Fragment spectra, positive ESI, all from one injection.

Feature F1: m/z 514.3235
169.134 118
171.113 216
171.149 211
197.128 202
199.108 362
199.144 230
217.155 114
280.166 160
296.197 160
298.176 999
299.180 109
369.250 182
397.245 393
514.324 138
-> Likely formula C24H43N5O7 ([M+H]+, ion C24H44N5O7+). Likely class: Polypeptides. RT 2.4 min.
Assigned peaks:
  169.134 C9H17N2O+
  171.113 C8H15N2O2+
  171.149 C9H19N2O+
  197.128 C10H17N2O2+
  199.108 C9H15N2O3+
  199.144 C10H19N2O2+
  217.155 C10H21N2O3+
  280.166 C14H22N3O3+
  296.197 C15H26N3O3+
  298.176 C14H24N3O4+
  369.250 C18H33N4O4+
  397.245 C19H33N4O5+
  514.324 precursor
Structure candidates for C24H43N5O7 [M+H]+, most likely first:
  CC(C)C(NC(=O)C(NC(=O)C(NC(=O)C1CCCN1C(=O)C(N)C(C)O)C(C)C)C(C)C)C(=O)O (in silico), p=0.11
  none of these, p=0.89

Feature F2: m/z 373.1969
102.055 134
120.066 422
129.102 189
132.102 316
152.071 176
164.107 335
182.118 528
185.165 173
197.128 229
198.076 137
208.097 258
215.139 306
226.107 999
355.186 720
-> Likely formula C17H28N2O7 ([M+H]+, ion C17H29N2O7+). RT 2.4 min.
Assigned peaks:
  102.055 C4H8NO2+
  132.102 C6H14NO2+
  152.071 C8H10NO2+
  164.107 C10H14NO+
  182.118 C10H16NO2+
  185.165 C10H21N2O+
  197.128 C10H17N2O2+
  198.076 C9H12NO4+
  208.097 C11H14NO3+
  215.139 C10H19N2O3+
  226.107 C11H16NO4+
  355.186 C17H27N2O6+ (H2O lost)

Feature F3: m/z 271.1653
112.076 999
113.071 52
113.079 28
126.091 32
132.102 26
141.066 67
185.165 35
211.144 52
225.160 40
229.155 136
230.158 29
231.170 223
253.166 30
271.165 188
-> Composition C13H23N2O4+; not identified further. Likely class: Carboxylic acids and derivatives. RT 2.4 min.
Assigned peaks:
  112.076 C6H10NO+
  113.071 C5H9N2O+
  141.066 C6H9N2O2+
  211.144 C11H19N2O2+ (C2H4O2 lost)
  225.160 C12H21N2O2+ (CH2O2 lost)
  229.155 C11H21N2O3+ (C2H2O lost)
  271.165 precursor

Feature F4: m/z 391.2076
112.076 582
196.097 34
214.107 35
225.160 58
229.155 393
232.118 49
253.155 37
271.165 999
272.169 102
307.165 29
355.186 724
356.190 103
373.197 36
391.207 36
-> Likely formula C17H30N2O8 ([M+H]+, ion C17H31N2O8+). RT 2.4 min.
Assigned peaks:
  112.076 C6H10NO+
  225.160 C12H21N2O2+
  229.155 C11H21N2O3+
  232.118 C10H18NO5+
  271.165 C13H23N2O4+
  355.186 C17H27N2O6+ (2 H2O lost)
  391.207 precursor

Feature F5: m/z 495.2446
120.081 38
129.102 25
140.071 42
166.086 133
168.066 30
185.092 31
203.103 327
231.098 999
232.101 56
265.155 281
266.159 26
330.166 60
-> Likely formula C23H34N4O8 ([M+H]+, ion C23H35N4O8+). RT 2.5 min.
Assigned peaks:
  140.071 C7H10NO2+
  166.086 C9H12NO2+
  203.103 C8H15N2O4+
  231.098 C9H15N2O5+
  265.155 C14H21N2O3+
  330.166 C14H24N3O6+
Structure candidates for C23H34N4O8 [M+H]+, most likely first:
  CC(C)C(NC(=O)C(CCC(=O)O)NC(=O)C(N)C(C)O)C(=O)NC(Cc1ccccc1)C(=O)O (in silico), p=0.17
  none of these, p=0.83

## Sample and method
Source: Methylibium sp. CF468
MS platform: Q Exactive
Extract: methanol-water (1:1)
Medium: R2A
Material: culture supernatant
Method: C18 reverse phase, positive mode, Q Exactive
Strain: Methylibium sp. CF468
Title: Populus trees 153 microbial isolates
Tags: Populus tree, Plant-microbiome
MassIVE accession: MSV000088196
